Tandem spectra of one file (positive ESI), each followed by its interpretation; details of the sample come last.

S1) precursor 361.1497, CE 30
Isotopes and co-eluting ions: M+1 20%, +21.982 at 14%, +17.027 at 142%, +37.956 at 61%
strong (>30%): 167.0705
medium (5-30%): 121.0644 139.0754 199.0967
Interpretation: Ion C16H25O9+, likely [M+H]+ of C16H24O9; structure open. Estimated probability 0.97. Retention time: 3.8 min.
Possible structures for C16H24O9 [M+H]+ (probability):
  COC(=O)C1=COC(OC2OC(CO)C(O)C(O)C2O)C2CCCC12 (in silico) 0.13
  not listed 0.87
Peak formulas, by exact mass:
  121.0644 = C8H9O+
  139.0754 = C8H11O2+
  167.0705 = C9H11O3+
  199.0967 = C10H15O4+

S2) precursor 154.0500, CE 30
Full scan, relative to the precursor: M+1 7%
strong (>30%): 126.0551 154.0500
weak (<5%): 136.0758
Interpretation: Ion C7H8NO3+, likely [M+H]+ of C7H7NO3; structure open. Class: Pyridines and derivatives. Estimated probability 0.99. Retention time: 3.8 min.
Peak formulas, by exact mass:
  126.0551 = C6H8NO2+ (CO lost)
  154.0500 = C7H8NO3+ precursor

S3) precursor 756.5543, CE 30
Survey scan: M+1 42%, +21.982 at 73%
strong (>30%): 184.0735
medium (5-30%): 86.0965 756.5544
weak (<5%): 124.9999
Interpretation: phosphatidylcholine; PC 34:3; C42H78NO8P; [M+H]+. Only the total of carbons and double bonds is known. Retention time: 3.9 min.
Peak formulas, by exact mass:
  86.0965 = C5H12N+
  124.9999 = C2H6O4P+
  184.0735 = C5H15NO4P+
  756.5544 = C42H79NO8P+ precursor

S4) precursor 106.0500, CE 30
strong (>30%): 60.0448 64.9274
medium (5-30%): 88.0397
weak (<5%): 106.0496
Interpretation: Ion C3H8NO3+, likely [M+H]+ of C3H7NO3; structure open. Class: Carboxylic acids and derivatives. Estimated probability 0.97. Retention time: 4.0 min.
Possible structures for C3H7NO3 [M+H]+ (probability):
  SERINE, NC(CO)C(=O)O 0.41
  not listed 0.59
Peak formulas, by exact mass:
  60.0448 = C2H6NO+ (CH2O2 lost)
  88.0397 = C3H6NO2+ (H2O lost)
  106.0496 = C3H8NO3+ precursor

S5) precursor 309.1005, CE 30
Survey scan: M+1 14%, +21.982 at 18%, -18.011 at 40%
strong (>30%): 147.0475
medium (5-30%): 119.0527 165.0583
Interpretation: Best ion formula, uncertain: C12H21O7S+. This ion alone may not settle the call. Estimated probability 0.87. Retention time: 4.0 min.
Peak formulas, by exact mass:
  119.0527 = C5H11OS+
  147.0475 = C6H11O2S+
  165.0583 = C6H13O3S+

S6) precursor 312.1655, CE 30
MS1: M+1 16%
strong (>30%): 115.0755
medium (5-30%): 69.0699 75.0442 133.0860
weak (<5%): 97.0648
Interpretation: Ion formula C12H26NO8+; adduct and structure open. Estimated probability 1.00. Retention time: 4.0 min.
Peak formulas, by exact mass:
  69.0699 = C5H9+
  75.0442 = C3H7O2+
  97.0648 = C6H9O+
  115.0755 = C6H11O2+
  133.0860 = C6H13O3+

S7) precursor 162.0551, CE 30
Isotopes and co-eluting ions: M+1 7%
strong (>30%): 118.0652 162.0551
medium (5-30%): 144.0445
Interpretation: Putatively Indole-3-carboxylic acid (C9H7NO2, [M+H]+): O=C(O)c1c[nH]c2ccccc12 Stereochemistry is not determined. (Organoheterocyclic compounds / Indoles and derivatives). Retention time: 4.1 min.
Peak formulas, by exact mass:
  118.0652 = C8H8N+ (CO2 lost)
  144.0445 = C9H6NO+ (H2O lost)
  162.0551 = C9H8NO2+ precursor

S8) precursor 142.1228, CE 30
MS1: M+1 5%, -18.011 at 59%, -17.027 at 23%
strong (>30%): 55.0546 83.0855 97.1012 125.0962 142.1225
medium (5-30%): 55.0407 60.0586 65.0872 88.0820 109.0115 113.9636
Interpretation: Ion formula C8H16NO+; adduct and structure open. Estimated probability 1.00. Retention time: 4.1 min.
Peak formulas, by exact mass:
  55.0546 = C4H7+ (C4H9NO lost)
  83.0855 = C6H11+ (C2H5NO lost)
  97.1012 = C7H13+ (CH3NO lost)
  125.0962 = C8H13O+ (NH3 lost)
  142.1225 = C8H16NO+ precursor

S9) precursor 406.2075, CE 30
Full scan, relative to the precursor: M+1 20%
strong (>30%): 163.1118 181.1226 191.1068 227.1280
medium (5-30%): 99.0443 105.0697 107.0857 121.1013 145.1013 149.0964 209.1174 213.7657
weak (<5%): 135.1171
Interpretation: Ion C18H32NO9+, likely [M+NH4]+ of C18H28O9; structure open. Estimated probability 0.99. Retention time: 4.1 min.
Possible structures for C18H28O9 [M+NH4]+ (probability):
  12:4+3O fatty acyl hexoside, O=C(O)CC1CCC(=O)C1CC=CCCOC1OC(CO)C(O)C(O)C1O 0.06
  CC=CC(CC1C(=O)CCC1CC(=O)O)OC1OC(CO)C(O)C(O)C1O 0.05
  not listed 0.89
Peak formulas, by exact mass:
  99.0443 = C5H7O2+
  105.0697 = C8H9+
  107.0857 = C8H11+
  121.1013 = C9H13+
  135.1171 = C10H15+
  145.1013 = C11H13+
  149.0964 = C10H13O+
  163.1118 = C11H15O+
  181.1226 = C11H17O2+
  191.1068 = C12H15O2+
  209.1174 = C12H17O3+
  227.1280 = C12H19O4+

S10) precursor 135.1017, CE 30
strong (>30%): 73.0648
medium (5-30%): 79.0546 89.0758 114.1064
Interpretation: Ion formula C6H15O3+; adduct and structure open. Class: Organooxygen compounds. May be an in-source fragment. Estimated probability 1.00. Retention time: 4.1 min.
Peak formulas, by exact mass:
  73.0648 = C4H9O+ (C2H6O2 lost)

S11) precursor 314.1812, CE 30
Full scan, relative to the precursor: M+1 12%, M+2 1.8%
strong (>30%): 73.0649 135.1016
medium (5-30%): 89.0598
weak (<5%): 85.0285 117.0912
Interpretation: Ion C12H28NO8+, likely [M+NH4]+ of C12H24O8; structure open. Class: Organooxygen compounds. Estimated probability 1.00. Retention time: 4.2 min.
Possible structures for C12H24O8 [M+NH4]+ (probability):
  CCOCCOCCOC1OC(CO)C(O)C(O)C1O (in silico) 0.18
  not listed 0.82
Peak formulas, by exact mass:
  73.0649 = C4H9O+
  85.0285 = C4H5O2+
  89.0598 = C4H9O2+
  117.0912 = C6H13O2+
  135.1016 = C6H15O3+

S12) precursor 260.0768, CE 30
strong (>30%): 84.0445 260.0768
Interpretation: Ion formula C10H14NO7+; adduct and structure open. Estimated probability 0.97. Retention time: 4.2 min.
Peak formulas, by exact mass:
  84.0445 = C4H6NO+
  260.0768 = C10H14NO7+ precursor

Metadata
Organism or sample type: Arabidopsis thaliana
Instrument: Thermo Q Exactive HF hybrid Orbitrap
This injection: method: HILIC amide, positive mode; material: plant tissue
Title: Arabidopsis Nit1 knockout metabolomics
